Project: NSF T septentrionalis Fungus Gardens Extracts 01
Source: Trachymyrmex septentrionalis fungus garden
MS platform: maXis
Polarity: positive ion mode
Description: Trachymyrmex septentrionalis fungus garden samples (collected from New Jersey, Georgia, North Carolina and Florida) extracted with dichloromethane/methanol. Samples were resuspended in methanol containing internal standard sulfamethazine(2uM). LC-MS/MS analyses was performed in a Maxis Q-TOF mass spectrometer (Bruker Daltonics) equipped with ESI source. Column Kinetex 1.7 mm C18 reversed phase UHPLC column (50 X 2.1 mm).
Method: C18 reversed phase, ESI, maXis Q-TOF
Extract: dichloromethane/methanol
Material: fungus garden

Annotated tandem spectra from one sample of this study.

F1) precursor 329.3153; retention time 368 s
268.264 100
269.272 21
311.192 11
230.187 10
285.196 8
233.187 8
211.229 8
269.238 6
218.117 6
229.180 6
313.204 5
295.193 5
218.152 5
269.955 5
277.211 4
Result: The ion is C19H41N2O2+.
Possible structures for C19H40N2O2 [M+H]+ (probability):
- N,N-dimethyl-3-(tetradecanoylamino)propan-1-amine oxide, CCCCCCCCCCCCCC(=O)NCCC[N+](C)(C)[O-], p=31%
- not listed, p=69%
Fragment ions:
- 268.264 = C17H34NO+ (loss of C2H7NO)

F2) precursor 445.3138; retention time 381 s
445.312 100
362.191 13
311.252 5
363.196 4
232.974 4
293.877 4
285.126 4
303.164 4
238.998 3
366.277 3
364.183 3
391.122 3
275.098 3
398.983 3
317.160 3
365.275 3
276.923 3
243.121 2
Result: No confident match or formula.

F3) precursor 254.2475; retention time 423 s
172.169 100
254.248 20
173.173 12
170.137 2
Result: The ion is C16H32NO+.
Fragment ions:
- 254.248 = C16H32NO+ precursor
- 172.169 = C10H22NO+ (loss of C6H10)

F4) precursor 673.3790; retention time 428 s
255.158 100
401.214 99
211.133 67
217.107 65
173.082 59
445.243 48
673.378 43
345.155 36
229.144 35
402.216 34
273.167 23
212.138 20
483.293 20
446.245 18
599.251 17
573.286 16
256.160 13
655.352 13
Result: The ion is C34H57O13+. Another ion of the same compound would help confirm this.
Fragment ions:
- 673.378 = C34H57O13+ precursor
- 483.293 = C26H43O8+
- 445.243 = C22H37O9+
- 345.155 = C16H25O8+
- 255.158 = C14H23O4+
- 229.144 = C12H21O4+
- 217.107 = C10H17O5+
- 211.133 = C12H19O3+

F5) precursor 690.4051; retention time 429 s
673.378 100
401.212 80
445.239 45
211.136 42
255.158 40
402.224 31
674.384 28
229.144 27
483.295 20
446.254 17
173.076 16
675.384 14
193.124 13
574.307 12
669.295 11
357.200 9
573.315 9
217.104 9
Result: The ion is C34H60NO13+.
Fragment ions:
- 674.384 = C34H58O13+•
- 673.378 = C34H57O13+ (loss of NH3)
- 483.295 = C26H43O8+
- 402.224 = C20H34O8+•
- 255.158 = C14H23O4+
- 229.144 = C12H21O4+
- 211.136 = C15H17N+•
